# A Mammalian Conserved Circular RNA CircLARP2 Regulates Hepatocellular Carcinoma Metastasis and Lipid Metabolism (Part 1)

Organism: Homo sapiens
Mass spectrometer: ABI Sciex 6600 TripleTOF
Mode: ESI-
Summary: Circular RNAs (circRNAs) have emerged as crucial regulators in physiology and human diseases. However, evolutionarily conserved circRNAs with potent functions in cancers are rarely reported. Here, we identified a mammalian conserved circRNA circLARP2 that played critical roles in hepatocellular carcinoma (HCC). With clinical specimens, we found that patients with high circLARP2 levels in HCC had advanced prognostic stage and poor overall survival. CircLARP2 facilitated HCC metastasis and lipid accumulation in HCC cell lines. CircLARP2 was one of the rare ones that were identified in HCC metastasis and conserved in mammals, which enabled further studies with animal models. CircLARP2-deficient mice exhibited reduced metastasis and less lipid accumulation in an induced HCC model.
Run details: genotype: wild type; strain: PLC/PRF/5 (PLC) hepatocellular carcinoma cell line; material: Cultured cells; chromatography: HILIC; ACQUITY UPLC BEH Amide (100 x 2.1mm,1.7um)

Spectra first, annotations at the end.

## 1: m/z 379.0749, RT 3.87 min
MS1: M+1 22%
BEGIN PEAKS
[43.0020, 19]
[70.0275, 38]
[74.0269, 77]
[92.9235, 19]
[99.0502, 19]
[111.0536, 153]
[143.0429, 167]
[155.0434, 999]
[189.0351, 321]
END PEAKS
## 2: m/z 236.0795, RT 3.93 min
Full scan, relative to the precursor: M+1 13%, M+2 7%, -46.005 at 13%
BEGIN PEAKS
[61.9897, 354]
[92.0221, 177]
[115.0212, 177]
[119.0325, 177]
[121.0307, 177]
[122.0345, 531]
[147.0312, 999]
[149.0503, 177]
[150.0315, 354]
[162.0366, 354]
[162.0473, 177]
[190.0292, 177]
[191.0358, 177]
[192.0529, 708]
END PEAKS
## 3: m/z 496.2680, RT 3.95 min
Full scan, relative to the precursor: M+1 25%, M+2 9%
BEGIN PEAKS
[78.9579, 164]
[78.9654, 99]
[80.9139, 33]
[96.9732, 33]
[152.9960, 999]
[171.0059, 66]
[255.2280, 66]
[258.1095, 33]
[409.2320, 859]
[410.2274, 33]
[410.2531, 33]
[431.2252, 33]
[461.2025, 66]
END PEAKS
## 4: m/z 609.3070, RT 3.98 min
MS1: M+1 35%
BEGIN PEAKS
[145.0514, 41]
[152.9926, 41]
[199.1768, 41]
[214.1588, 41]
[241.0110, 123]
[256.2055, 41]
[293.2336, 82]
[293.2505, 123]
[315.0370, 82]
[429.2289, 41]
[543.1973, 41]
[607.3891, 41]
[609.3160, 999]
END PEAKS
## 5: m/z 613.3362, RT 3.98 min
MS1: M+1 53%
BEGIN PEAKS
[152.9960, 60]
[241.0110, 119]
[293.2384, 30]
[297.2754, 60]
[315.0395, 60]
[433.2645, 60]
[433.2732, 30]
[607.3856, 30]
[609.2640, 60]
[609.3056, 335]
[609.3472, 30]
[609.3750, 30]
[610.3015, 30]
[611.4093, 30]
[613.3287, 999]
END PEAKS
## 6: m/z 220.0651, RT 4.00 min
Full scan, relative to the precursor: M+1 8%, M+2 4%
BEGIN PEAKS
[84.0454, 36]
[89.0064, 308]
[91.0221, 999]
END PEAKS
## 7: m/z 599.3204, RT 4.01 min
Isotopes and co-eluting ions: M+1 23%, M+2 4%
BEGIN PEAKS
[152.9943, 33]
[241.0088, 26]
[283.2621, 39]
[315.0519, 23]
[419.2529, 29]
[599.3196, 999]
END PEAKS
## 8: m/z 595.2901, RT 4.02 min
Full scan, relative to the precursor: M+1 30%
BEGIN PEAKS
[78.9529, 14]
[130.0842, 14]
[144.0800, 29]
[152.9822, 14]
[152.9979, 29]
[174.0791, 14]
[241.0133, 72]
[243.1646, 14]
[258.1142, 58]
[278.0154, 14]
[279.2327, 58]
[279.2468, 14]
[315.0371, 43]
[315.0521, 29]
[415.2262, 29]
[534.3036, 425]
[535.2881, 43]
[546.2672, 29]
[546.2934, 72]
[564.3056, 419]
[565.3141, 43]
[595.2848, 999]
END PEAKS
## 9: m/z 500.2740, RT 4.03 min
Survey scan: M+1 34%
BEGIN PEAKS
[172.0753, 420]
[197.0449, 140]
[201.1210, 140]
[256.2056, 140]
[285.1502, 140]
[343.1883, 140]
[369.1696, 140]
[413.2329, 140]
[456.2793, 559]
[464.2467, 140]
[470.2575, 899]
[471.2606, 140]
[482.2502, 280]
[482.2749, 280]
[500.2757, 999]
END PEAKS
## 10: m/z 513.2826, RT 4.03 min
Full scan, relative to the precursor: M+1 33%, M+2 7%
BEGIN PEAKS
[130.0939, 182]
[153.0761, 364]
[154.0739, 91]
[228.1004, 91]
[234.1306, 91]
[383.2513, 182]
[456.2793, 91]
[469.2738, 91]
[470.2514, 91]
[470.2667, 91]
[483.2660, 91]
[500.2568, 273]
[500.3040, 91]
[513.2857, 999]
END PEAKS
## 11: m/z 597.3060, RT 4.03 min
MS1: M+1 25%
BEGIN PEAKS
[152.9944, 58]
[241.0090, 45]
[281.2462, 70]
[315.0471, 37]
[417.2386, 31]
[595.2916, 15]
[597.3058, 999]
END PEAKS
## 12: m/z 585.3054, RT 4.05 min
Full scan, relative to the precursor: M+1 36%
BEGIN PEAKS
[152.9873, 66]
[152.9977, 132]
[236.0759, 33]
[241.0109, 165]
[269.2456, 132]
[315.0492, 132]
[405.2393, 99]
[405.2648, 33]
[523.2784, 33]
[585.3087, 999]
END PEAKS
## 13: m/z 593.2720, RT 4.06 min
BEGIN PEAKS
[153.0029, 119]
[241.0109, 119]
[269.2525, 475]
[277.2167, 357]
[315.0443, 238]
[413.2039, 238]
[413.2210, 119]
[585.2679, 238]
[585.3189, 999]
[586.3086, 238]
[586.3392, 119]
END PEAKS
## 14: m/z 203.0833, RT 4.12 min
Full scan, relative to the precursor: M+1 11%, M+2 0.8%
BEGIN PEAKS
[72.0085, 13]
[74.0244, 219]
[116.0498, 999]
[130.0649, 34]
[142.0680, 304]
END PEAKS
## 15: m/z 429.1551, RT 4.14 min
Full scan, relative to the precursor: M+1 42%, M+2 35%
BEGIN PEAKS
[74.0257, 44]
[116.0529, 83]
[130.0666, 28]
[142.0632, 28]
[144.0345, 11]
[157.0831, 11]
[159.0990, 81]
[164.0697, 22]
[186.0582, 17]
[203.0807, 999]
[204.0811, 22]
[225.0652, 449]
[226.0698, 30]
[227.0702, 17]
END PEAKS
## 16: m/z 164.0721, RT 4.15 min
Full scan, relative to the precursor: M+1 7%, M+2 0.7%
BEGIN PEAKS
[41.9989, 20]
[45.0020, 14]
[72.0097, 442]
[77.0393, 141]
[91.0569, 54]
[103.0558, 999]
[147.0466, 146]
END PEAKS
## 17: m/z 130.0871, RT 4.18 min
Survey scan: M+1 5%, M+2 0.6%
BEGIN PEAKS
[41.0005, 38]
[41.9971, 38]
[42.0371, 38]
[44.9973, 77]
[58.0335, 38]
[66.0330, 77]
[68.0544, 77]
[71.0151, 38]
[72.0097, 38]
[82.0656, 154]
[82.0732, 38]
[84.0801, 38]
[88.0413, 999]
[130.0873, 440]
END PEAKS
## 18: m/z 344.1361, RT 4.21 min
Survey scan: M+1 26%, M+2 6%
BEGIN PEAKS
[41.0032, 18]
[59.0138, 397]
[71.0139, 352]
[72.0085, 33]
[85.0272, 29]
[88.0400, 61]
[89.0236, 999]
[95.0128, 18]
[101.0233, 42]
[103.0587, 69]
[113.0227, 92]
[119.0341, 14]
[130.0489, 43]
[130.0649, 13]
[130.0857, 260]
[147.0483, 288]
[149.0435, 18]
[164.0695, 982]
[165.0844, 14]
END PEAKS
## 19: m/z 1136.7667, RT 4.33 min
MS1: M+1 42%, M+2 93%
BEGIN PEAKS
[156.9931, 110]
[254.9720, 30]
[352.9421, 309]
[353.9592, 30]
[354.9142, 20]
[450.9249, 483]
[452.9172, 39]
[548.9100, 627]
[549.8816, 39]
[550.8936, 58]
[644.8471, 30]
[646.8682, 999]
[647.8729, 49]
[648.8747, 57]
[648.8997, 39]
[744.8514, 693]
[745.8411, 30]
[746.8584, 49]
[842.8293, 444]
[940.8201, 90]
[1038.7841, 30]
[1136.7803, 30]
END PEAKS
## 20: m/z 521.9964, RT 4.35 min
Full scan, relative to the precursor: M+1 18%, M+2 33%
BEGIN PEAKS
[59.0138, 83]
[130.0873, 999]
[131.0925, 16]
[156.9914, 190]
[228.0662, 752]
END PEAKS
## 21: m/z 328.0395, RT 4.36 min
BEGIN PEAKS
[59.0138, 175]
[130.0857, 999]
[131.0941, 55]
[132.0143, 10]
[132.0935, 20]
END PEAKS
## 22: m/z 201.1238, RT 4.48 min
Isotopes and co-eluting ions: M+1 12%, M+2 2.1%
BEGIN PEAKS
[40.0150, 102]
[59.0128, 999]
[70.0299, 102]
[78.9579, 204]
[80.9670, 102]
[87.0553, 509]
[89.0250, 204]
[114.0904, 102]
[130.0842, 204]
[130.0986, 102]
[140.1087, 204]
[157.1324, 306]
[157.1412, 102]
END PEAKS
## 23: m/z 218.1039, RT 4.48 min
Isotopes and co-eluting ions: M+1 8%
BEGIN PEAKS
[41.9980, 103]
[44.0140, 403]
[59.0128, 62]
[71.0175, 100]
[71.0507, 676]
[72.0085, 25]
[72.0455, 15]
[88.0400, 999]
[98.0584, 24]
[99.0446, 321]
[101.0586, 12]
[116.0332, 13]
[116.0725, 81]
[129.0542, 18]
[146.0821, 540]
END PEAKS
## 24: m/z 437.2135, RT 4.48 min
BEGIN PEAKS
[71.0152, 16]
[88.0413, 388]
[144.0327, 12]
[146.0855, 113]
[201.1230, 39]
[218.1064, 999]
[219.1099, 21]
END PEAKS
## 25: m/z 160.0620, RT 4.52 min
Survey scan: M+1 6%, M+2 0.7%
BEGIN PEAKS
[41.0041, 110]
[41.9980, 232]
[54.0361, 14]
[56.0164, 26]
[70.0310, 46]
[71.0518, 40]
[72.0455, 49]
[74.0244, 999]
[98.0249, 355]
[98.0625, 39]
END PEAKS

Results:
1 (379.0749): Composition C12H19N4O6S2-; not identified further.
Peak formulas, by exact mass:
189.0351 C6H9N2O3S-
2 (236.0795): Composition C9H10N5O3-; not identified further. Likely class: Pteridines and derivatives.
Peak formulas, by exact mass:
150.0315 C6H4N3O2- loss of C3H6N2O
192.0529 C7H6N5O2- loss of C2H4O
3 (496.2680): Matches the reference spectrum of LPS 16:0: C22H44NO9P, ion [M-H]-. Branching and the place of the chain on the backbone are not determined.
Peak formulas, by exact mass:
78.9579 O3P-
152.9960 C3H6O5P-
171.0059 C3H8O6P-
4 (609.3070): lysophosphatidylinositol; LPI 19:2; C28H51O12P; [M-H]-.
Peak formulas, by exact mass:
145.0514 C6H9O4-
241.0110 C6H10O8P-
293.2336 C15H33O5-
293.2505 C19H33O2-
5 (613.3362): Unassigned.
6 (220.0651): Ion C8H14NO4S-, likely [M-H]- of C8H15NO4S; structure open. Likely class: Carboxylic acids and derivatives.
Peak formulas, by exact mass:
89.0064 C3H5OS-
91.0221 C3H7OS-
Possible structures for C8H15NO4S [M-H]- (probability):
N-Acetyl-S- (3-hydroxypropyl)-cysteine, CC(=O)NC(CSCCCO)C(=O)O (0.45)
N-Acetyl-S-(2-hydroxypropyl)-cysteine, CC(=O)NC(CSCC(C)O)C(=O)O (0.19)
none of these (0.36)
7 (599.3204): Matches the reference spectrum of LPI 18:0: C27H53O12P, ion [M-H]-.
Peak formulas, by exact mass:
283.2621 C18H35O2-
599.3196 precursor
8 (595.2901): LPI 18:2, C27H49O12P, [M-H]-; lysophosphatidylinositol by its class-specific fragments. Double-bond position and branching are not determined.
Peak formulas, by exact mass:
279.2327 C18H31O2-
315.0521 C16H11O7-
415.2262 C21H36O6P-
595.2848 precursor
9 (500.2740): Unassigned.
10 (513.2826): Not annotated.
11 (597.3060): Composition C27H50O12P-; not identified further. Likely class: Glycerophospholipids.
Peak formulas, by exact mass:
281.2462 C18H33O2-
417.2386 C21H38O6P-
597.3058 precursor
12 (585.3054): [M-H]- of LPI 17:0, C26H51O12P (rule-based lipid annotation).
Peak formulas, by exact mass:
241.0109 C6H10O8P-
405.2393 C20H38O6P-
405.2648 C24H37O5-
585.3087 precursor
13 (593.2720): Lipid: LPI 18:3 (C27H47O12P, [M-H]-).
Peak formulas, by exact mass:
153.0029 C3H5O7-
241.0109 C6H10O8P-
277.2167 C18H29O2-
413.2210 C21H33O8-
14 (203.0833): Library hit: Tryptophan; C11H12N2O2; [M-H]-; NC(Cc1c[nH]c2ccccc12)C(=O)O. Possibly an in-source product of 15.
Peak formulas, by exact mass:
72.0085 C2H2NO2-
74.0244 C2H4NO2- glycinate
116.0498 C8H6N- loss of C3H5NO2
130.0649 C9H8N- loss of C2H3NO2
15 (429.1551): [2M+Na-2H]- of Tryptophan (C11H12N2O2); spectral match. NC(Cc1c[nH]c2ccccc12)C(=O)O Stereochemistry is not determined.
Peak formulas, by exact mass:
130.0666 C9H8N-
203.0807 C9H12N2NaO2-
16 (164.0721): Composition C9H10NO2-; not identified further.
Peak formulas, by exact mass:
72.0097 C2H2NO2- loss of C7H8
77.0393 C6H5- loss of C3H5NO2
103.0558 C8H7- loss of CH3NO2
17 (130.0871): Composition C6H12NO2-; not identified further.
Peak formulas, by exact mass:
44.9973 CHO2- loss of C5H11N
82.0656 C5H8N- loss of CH4O2
88.0413 C3H6NO2- loss of C3H6
130.0873 precursor
18 (344.1361): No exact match. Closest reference: Hydroxytyrosol 1-O-glucoside, OCC1OC(OCCc2ccc(O)c(O)c2)C(O)C(O)C1O ([M-H]- 315.1085), shifted by +29.0265 (+CH3N). Formula C15H23NO8, [M-H]-. Treat the relationship as a lead only.
Peak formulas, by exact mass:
41.0032 C2HO-
59.0138 C2H3O2-
71.0139 C3H3O2-
88.0400 C3H6NO2-
89.0236 C3H5O3-
95.0128 C5H3O2-
101.0233 C4H5O3-
119.0341 C4H7O4-
19 (1136.7667): Unassigned.
20 (521.9964): Unknown.
21 (328.0395): Not annotated.
22 (201.1238): Composition C9H17N2O3-; not identified further.
Peak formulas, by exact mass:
59.0128 C2H3O2-
70.0299 C3H4NO-
87.0553 C3H7N2O-
89.0250 C3H5O3-
140.1087 C8H14NO- loss of CH3NO2
23 (218.1039): [M-H]-, C9H17NO5, CC(C)(CO)C(O)C(=O)NCCC(=O)O, pantothenic acid [level 2].
Peak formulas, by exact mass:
41.9980 CNO- cyanate
44.0140 CH2NO-
59.0128 C2H3O2- acetate or sugar cross-ring ion
71.0507 C4H7O-
72.0085 C2H2NO2-
72.0455 C3H6NO-
88.0400 C3H6NO2-
99.0446 C5H7O2-
116.0725 C5H10NO2-
146.0821 C6H12NO3- loss of C3H4O2
24 (437.2135): Composition C18H33N2O10-; not identified further.
Peak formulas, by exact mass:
88.0413 C3H6NO2-
146.0855 C9H10N2-•
218.1064 C12H14N2O2-•
25 (160.0620): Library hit: CC(=O)NC(C(=O)O)C(C)O; C6H11NO4; [M-H]-.
Peak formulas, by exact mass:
41.0041 C2HO-
41.9980 CNO- cyanate
54.0361 C3H4N-
70.0310 C3H4NO- loss of C3H6O3
72.0455 C3H6NO- loss of C3H4O3
74.0244 C2H4NO2- glycinate
98.0249 C4H4NO2- loss of C2H6O2
